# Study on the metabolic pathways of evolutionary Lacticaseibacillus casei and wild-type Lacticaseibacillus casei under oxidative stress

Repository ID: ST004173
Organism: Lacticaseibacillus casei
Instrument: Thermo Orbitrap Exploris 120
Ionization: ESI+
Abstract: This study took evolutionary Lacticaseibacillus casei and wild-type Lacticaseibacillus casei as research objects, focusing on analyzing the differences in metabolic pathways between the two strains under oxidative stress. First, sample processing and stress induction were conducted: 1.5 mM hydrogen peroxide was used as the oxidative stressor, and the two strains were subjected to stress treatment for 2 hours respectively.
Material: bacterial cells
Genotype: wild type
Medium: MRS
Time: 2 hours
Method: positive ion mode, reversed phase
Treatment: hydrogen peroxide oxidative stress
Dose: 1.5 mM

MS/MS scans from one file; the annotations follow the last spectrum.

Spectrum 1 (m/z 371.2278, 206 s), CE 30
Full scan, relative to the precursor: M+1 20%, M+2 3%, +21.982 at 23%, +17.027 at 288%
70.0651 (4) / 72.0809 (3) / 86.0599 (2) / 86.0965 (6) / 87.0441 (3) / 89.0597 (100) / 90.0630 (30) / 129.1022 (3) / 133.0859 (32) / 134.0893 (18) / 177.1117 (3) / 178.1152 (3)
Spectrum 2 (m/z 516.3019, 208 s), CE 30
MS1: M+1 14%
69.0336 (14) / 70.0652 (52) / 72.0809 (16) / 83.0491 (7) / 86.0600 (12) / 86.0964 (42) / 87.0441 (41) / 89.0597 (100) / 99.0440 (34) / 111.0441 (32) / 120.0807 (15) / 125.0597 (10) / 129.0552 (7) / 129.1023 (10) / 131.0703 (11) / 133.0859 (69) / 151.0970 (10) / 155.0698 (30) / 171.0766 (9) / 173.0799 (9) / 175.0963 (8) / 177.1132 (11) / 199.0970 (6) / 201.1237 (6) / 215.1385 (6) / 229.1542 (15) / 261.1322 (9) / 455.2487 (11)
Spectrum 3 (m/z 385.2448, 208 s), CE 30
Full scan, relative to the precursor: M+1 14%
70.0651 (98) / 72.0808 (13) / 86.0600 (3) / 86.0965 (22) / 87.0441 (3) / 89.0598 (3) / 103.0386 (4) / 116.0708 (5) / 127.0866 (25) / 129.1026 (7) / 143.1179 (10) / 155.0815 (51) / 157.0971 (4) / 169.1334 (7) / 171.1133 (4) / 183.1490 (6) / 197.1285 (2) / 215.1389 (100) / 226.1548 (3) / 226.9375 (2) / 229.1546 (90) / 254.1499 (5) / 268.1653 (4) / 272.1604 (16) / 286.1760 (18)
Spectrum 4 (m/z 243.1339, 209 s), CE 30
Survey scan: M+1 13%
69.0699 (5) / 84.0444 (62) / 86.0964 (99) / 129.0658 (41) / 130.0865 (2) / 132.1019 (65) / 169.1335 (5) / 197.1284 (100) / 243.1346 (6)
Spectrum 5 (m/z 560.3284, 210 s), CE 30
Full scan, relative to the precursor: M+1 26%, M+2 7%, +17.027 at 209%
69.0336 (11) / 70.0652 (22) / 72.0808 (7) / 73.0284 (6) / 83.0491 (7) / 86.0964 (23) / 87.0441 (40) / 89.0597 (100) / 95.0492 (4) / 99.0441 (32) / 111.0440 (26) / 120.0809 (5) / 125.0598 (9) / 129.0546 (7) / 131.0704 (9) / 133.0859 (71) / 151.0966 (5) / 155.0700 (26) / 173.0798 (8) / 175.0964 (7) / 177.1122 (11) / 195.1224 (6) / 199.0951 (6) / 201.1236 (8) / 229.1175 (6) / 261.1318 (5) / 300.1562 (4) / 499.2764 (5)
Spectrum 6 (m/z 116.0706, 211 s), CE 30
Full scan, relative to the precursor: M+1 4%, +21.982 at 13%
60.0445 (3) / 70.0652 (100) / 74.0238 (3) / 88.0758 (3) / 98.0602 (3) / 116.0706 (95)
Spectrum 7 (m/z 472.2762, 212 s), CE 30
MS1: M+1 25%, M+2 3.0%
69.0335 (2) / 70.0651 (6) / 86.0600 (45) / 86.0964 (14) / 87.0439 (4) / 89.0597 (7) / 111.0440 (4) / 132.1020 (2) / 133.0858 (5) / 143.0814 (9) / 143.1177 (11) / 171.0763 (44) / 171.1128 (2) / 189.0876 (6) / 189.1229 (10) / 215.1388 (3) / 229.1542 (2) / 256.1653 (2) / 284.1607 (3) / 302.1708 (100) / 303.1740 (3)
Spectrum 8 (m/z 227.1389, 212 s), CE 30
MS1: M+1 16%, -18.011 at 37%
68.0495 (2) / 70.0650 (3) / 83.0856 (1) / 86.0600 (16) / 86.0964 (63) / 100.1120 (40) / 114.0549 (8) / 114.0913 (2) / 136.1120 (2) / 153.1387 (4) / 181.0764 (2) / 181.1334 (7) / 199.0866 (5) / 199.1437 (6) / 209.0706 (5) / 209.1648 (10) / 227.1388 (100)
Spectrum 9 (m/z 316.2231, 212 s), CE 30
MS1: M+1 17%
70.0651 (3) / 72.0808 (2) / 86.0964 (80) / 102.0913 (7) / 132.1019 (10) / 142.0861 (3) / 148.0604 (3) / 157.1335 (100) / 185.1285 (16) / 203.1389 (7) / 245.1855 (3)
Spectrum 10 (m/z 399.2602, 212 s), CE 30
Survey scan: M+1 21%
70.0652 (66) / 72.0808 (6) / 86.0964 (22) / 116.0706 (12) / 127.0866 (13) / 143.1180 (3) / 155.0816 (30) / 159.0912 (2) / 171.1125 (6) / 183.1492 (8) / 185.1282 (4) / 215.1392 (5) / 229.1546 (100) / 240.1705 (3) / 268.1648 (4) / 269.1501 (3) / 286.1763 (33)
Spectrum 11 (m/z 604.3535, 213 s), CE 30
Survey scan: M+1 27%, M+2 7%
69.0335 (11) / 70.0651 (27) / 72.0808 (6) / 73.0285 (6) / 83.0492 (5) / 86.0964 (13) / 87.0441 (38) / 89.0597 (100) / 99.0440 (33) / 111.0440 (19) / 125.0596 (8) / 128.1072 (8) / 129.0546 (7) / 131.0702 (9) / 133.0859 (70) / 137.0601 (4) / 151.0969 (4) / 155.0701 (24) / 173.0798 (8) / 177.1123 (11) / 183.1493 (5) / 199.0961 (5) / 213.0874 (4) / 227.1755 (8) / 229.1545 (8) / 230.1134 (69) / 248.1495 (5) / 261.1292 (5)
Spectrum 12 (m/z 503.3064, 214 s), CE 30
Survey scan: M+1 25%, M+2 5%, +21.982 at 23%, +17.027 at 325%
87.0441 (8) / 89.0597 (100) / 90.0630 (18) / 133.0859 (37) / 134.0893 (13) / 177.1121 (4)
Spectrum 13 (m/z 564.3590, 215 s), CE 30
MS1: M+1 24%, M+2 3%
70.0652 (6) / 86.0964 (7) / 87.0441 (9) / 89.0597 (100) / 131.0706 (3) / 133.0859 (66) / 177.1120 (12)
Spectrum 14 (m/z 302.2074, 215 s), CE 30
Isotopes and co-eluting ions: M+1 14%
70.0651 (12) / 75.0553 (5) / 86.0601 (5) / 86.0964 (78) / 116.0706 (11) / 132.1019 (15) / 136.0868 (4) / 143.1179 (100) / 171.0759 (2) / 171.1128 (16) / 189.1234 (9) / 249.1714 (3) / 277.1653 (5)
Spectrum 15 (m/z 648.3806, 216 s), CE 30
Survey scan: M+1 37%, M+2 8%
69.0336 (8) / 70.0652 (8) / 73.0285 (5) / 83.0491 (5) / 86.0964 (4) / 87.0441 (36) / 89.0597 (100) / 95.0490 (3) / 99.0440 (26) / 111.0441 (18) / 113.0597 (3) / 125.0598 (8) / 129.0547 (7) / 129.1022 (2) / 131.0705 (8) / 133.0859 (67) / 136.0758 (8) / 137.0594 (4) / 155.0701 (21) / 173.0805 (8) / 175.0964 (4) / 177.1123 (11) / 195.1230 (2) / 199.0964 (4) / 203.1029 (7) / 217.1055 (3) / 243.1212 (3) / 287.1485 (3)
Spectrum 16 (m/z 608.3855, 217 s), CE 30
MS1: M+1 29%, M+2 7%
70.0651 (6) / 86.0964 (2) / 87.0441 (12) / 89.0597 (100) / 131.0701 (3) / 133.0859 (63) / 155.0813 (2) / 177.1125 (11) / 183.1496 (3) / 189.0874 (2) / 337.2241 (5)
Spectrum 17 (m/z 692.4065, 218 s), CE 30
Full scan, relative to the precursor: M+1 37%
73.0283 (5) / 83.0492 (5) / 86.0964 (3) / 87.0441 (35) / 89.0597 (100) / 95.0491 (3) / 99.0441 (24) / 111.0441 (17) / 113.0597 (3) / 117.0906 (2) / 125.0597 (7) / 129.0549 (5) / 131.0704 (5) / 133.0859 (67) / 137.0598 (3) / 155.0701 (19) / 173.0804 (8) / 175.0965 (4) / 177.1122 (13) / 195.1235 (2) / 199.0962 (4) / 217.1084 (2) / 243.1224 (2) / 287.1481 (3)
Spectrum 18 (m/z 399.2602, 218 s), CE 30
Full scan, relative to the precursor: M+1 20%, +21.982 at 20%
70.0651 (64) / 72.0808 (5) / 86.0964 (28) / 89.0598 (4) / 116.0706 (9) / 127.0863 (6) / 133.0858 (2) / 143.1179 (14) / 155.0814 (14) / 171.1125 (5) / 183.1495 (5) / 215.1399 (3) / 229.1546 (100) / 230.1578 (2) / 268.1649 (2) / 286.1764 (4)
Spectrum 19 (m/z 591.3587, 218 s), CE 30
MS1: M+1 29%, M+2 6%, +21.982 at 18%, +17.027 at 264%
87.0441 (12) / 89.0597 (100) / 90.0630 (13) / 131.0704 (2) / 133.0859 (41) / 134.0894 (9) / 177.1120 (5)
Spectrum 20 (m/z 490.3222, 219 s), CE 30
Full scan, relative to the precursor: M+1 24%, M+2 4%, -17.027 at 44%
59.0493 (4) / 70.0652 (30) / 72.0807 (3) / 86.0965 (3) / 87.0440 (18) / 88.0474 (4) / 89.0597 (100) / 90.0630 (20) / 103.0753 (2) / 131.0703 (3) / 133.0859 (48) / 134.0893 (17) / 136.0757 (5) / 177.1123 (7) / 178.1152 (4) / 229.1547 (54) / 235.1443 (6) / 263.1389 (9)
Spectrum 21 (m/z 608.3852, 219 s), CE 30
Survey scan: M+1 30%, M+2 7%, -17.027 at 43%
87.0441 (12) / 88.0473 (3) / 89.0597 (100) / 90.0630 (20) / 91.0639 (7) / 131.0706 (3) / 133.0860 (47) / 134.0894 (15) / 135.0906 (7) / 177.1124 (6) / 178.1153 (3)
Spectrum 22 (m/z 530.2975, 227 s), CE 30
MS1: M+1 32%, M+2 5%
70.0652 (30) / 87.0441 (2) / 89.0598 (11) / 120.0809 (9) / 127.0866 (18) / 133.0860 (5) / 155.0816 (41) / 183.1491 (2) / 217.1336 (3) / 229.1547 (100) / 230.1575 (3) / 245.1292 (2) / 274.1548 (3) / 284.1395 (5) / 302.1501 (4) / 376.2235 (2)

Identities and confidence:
1 (371.2278): Octaethylene glycol, OCCOCCOCCOCCOCCOCCOCCOCCO; C16H34O9, [M+H]+. No standard was run. Confidence 0.91.
Candidates for C16H34O9 [M+H]+, with the chance of each: Octaethylene glycol, OCCOCCOCCOCCOCCOCCOCCOCCO (91%) | something else (9%)
Peaks: 89.0597 C4H9O2+ | 133.0859 C6H13O3+
2 (516.3019): The ion is C22H46NO12+. Another ion of the same compound would help confirm this.
Peaks: 69.0336 C4H5O+ | 83.0491 C5H7O+ | 87.0441 C4H7O2+ | 89.0597 C4H9O2+ | 99.0440 C5H7O2+ | 111.0441 C6H7O2+ | 125.0597 C7H9O2+ | 129.0552 C6H9O3+ | 131.0703 C6H11O3+ | 133.0859 C6H13O3+ | 151.0970 C6H15O4+ | 155.0698 C8H11O3+ | 173.0799 C8H13O4+ | 175.0963 C8H15O4+ | 199.0970 C10H15O4+ | 455.2487 C20H39O11+
3 (385.2448): Likely formula C18H32N4O5 ([M+H]+, ion C18H33N4O5+). Class: Polypeptides.
Candidates for C18H32N4O5 [M+H]+, with the chance of each: CC(C)CC(N)C(=O)NCC(=O)N1CCCC1C(=O)NC(C(=O)O)C(C)C (in silico) (11%) | CCC(C)C(N)C(=O)NCC(=O)N1CCCC1C(=O)NC(C(=O)O)C(C)C (in silico) (9%) | something else (80%)
Peaks: 70.0651 C4H8N+ | 72.0808 C4H10N+ | 86.0965 C5H12N+ | 116.0708 C5H10NO2+ | 127.0866 C6H11N2O+ | 129.1026 C6H13N2O+ | 143.1179 C7H15N2O+ | 155.0815 C7H11N2O2+ | 169.1334 C9H17N2O+ | 183.1490 C10H19N2O+ | 215.1389 C10H19N2O3+ | 229.1546 C11H21N2O3+ | 254.1499 C12H20N3O3+ | 268.1653 C13H22N3O3+ | 272.1604 C12H22N3O4+ | 286.1760 C13H24N3O4+
4 (243.1339): The ion is C11H19N2O4+. Class: Carboxylic acids and derivatives. Confidence 1.00.
Peaks: 69.0699 C5H9+ | 84.0444 C4H6NO+ | 86.0964 C5H12N+ | 129.0658 C5H9N2O2+ | 132.1019 C6H14NO2+ | 169.1335 C9H17N2O+ | 197.1284 C10H17N2O2+ | 243.1346 C11H19N2O4+ precursor
5 (560.3284): The ion is C24H50NO13+.
Peaks: 69.0336 C4H5O+ | 73.0284 C3H5O2+ | 83.0491 C5H7O+ | 87.0441 C4H7O2+ | 89.0597 C4H9O2+ | 95.0492 C6H7O+ | 99.0441 C5H7O2+ | 111.0440 C6H7O2+ | 125.0598 C7H9O2+ | 129.0546 C6H9O3+ | 131.0704 C6H11O3+ | 133.0859 C6H13O3+ | 151.0966 C6H15O4+ | 155.0700 C8H11O3+ | 175.0964 C8H15O4+ | 177.1122 C8H17O4+ | 195.1224 C8H19O5+
6 (116.0706): The ion is C5H10NO2+. Possibly formed in the source. Confidence 1.00.
Peaks: 70.0652 C4H8N+ | 116.0706 C5H10NO2+ precursor
7 (472.2762): Likely formula C21H37N5O7 ([M+H]+, ion C21H38N5O7+).
Peaks: 70.0651 C4H8N+ | 86.0600 C4H8NO+ | 86.0964 C5H12N+ | 87.0439 C4H7O2+ | 89.0597 C4H9O2+ | 111.0440 C6H7O2+ | 133.0858 C6H13O3+ | 143.0814 C6H11N2O2+ | 143.1177 C7H15N2O+ | 171.0763 C7H11N2O3+ | 189.0876 C7H13N2O4+ | 189.1229 C8H17N2O3+ | 302.1708 C13H24N3O5+
8 (227.1389): Likely formula C11H18N2O3 ([M+H]+, ion C11H19N2O3+). Confidence 0.78.
Candidates for C11H18N2O3 [M+H]+, with the chance of each: cyclo(L-Leu-L-4-Hyp), CC(C)CC1NC(=O)C2CC(O)CN2C1=O (15%) | CC(C)CC1NC(=O)C2C(O)CCN2C1=O (11%) | CCC(C)C1NC(=O)C2CC(O)CN2C1=O (6%) | CCC(C)C1NC(=O)C2C(O)CCN2C1=O (4%) | CC(C)CC1N=C(O)C2CCC(O)N2C1=O (3%) | something else (61%)
Peaks: 70.0650 C4H8N+ | 86.0600 C4H8NO+ | 86.0964 C5H12N+ | 100.1120 C6H14N+ | 114.0549 C5H8NO2+ | 153.1387 C9H17N2+ | 181.1334 C10H17N2O+ | 199.1437 C10H19N2O2+ | 227.1388 C11H19N2O3+ precursor
9 (316.2231): Likely formula C15H29N3O4 ([M+H]+, ion C15H30N3O4+).
Candidates for C15H29N3O4 [M+H]+, with the chance of each: Ala-Ile-Ile, CCC(C)C(NC(=O)C(NC(=O)C(C)N)C(C)CC)C(=O)O (8%) | Ala-Ile-Leu, CCC(C)C(NC(=O)C(C)N)C(=O)NC(CC(C)C)C(=O)O (6%) | Ala-Leu-Ile, CCC(C)C(NC(=O)C(CC(C)C)NC(=O)C(C)N)C(=O)O (5%) | Ala-Leu-Leu, CC(C)CC(NC(=O)C(CC(C)C)NC(=O)C(C)N)C(=O)O (3%) | something else (78%)
Peaks: 86.0964 C5H12N+ | 102.0913 C5H12NO+ | 132.1019 C6H14NO2+ | 157.1335 C8H17N2O+ | 185.1285 C9H17N2O2+ | 203.1389 C9H19N2O3+
10 (399.2602): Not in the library, but it fragments like diprotin A (CCC(C)C(N)C(=O)N1CCCC1C(=O)NC(C(=O)O)C(C)CC) offset by +57.0215 = +C2H3NO. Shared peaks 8, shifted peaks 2. So [M+H]+ of C19H34N4O5. Treat the relationship as a lead only.
Peaks: 70.0652 C4H8N+ | 72.0808 C4H10N+ | 86.0964 C5H12N+ | 116.0706 C5H10NO2+ | 127.0866 C6H11N2O+ | 143.1180 C7H15N2O+ | 155.0816 C7H11N2O2+ | 183.1492 C10H19N2O+ | 229.1546 C11H21N2O3+ | 240.1705 C12H22N3O2+ | 268.1648 C13H22N3O3+ | 286.1763 C13H24N3O4+
11 (604.3535): The ion is C26H54NO14+.
Peaks: 69.0335 C4H5O+ | 73.0285 C3H5O2+ | 83.0492 C5H7O+ | 87.0441 C4H7O2+ | 89.0597 C4H9O2+ | 99.0440 C5H7O2+ | 111.0440 C6H7O2+ | 125.0596 C7H9O2+ | 129.0546 C6H9O3+ | 131.0702 C6H11O3+ | 133.0859 C6H13O3+ | 137.0601 C8H9O2+ | 151.0969 C6H15O4+ | 155.0701 C8H11O3+ | 177.1123 C8H17O4+ | 199.0961 C10H15O4+ | 248.1495 C11H22NO5+
12 (503.3064): Level 2: undecaethylene glycol | C22H46O12 | [M+H]+ | OCCOCCOCCOCCOCCOCCOCCOCCOCCOCCOCCO. Belongs to Organic oxygen compounds > Organooxygen compounds.
Peaks: 87.0441 C4H7O2+ | 89.0597 C4H9O2+ | 133.0859 C6H13O3+ | 177.1121 C8H17O4+
13 (564.3590): The ion is C24H54NO13+. Class: Organooxygen compounds.
Peaks: 87.0441 C4H7O2+ | 89.0597 C4H9O2+ | 133.0859 C6H13O3+ | 177.1120 C8H17O4+
14 (302.2074): Likely formula C14H27N3O4 ([M+H]+, ion C14H28N3O4+). Confidence 0.97.
Candidates for C14H27N3O4 [M+H]+, with the chance of each: CC(C)CC(N)C(=O)NCC(=O)NC(CC(C)C)C(=O)O (13%) | Leu-Gly-Ile, CCC(C)C(NC(=O)CNC(=O)C(N)CC(C)C)C(=O)O (8%) | Ile-Gly-Leu, CCC(C)C(N)C(=O)NCC(=O)NC(CC(C)C)C(=O)O (7%) | Ile-Gly-Ile, CCC(C)C(N)C(=O)NCC(=O)NC(C(=O)O)C(C)CC (5%) | something else (67%)
Peaks: 70.0651 C4H8N+ | 75.0553 C2H7N2O+ | 86.0601 C4H8NO+ | 86.0964 C5H12N+ | 116.0706 C5H10NO2+ | 132.1019 C6H14NO2+ | 143.1179 C7H15N2O+ | 171.1128 C8H15N2O2+ | 189.1234 C8H17N2O3+
15 (648.3806): Likely formula C28H54O15 ([M+NH4]+, ion C28H58NO15+). Confidence 0.95.
Candidates for C28H54O15 [M+NH4]+, with the chance of each: OCCOCCOCCOCCOCCOCCOC1COC2C(OCCOCCOCCOCCOCCO)COC12 (in silico) (14%) | something else (86%)
Peaks: 69.0336 C4H5O+ | 73.0285 C3H5O2+ | 83.0491 C5H7O+ | 87.0441 C4H7O2+ | 89.0597 C4H9O2+ | 99.0440 C5H7O2+ | 111.0441 C6H7O2+ | 125.0598 C7H9O2+ | 129.0547 C6H9O3+ | 131.0705 C6H11O3+ | 133.0859 C6H13O3+ | 137.0594 C8H9O2+ | 155.0701 C8H11O3+ | 173.0805 C8H13O4+ | 175.0964 C8H15O4+ | 177.1123 C8H17O4+ | 199.0964 C10H15O4+
16 (608.3855): The ion is C26H58NO14+.
Peaks: 87.0441 C4H7O2+ | 89.0597 C4H9O2+ | 133.0859 C6H13O3+ | 177.1125 C8H17O4+
17 (692.4065): Likely formula C30H58O16 ([M+NH4]+, ion C30H62NO16+).
Peaks: 73.0283 C3H5O2+ | 83.0492 C5H7O+ | 87.0441 C4H7O2+ | 89.0597 C4H9O2+ | 99.0441 C5H7O2+ | 111.0441 C6H7O2+ | 125.0597 C7H9O2+ | 129.0549 C6H9O3+ | 131.0704 C6H11O3+ | 133.0859 C6H13O3+ | 155.0701 C8H11O3+ | 173.0804 C8H13O4+ | 177.1122 C8H17O4+ | 199.0962 C10H15O4+
18 (399.2602): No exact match. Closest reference: diprotin A, CCC(C)C(N)C(=O)N1CCCC1C(=O)NC(C(=O)O)C(C)CC ([M+H]+ 342.2387), shifted by +57.0215 (+C2H3NO). (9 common, 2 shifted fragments) Likely C19H34N4O5, observed as [M+H]+. Treat the relationship as a lead only.
Peaks: 70.0651 C4H8N+ | 72.0808 C4H10N+ | 86.0964 C5H12N+ | 116.0706 C5H10NO2+ | 127.0863 C6H11N2O+ | 143.1179 C7H15N2O+ | 155.0814 C7H11N2O2+ | 183.1495 C10H19N2O+ | 229.1546 C11H21N2O3+ | 268.1649 C13H22N3O3+ | 286.1764 C13H24N3O4+
19 (591.3587): C26H54O14, seen as [M+H]+. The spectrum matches HO-PEG13-OH, OCCOCCOCCOCCOCCOCCOCCOCCOCCOCCOCCOCCOCCO (MSI level 2).
Peaks: 87.0441 C4H7O2+ | 89.0597 C4H9O2+ | 131.0704 C6H11O3+ | 133.0859 C6H13O3+ | 177.1120 C8H17O4+
20 (490.3222): The ion is C21H48NO11+.
Peaks: 87.0440 C4H7O2+ | 89.0597 C4H9O2+ | 133.0859 C6H13O3+ | 177.1123 C8H17O4+
21 (608.3852): Formula C26H54O14, ion [M+NH4]+. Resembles HO-PEG13-OH (OCCOCCOCCOCCOCCOCCOCCOCCOCCOCCOCCOCCOCCO) but not peak for peak; possibly an isomer.
Peaks: 87.0441 C4H7O2+ | 89.0597 C4H9O2+ | 133.0860 C6H13O3+ | 177.1124 C8H17O4+
22 (530.2975): Likely formula C27H39N5O6 ([M+H]+, ion C27H40N5O6+). Confidence 0.99.
Candidates for C27H39N5O6 [M+H]+, with the chance of each: CCC(C)C(NC(=O)C1CCCN1C(=O)C(Cc1ccccc1)NC(=O)C1CCCN1C(=O)CN)C(=O)O (49%) | CC(C)CC(NC(=O)C1CCCN1C(=O)C(Cc1ccccc1)NC(=O)C1CCCN1C(=O)CN)C(=O)O (21%) | something else (30%)
Peaks: 70.0652 C4H8N+ | 120.0809 C8H10N+ | 127.0866 C6H11N2O+ | 155.0816 C7H11N2O2+ | 229.1547 C11H21N2O3+ | 284.1395 C16H18N3O2+
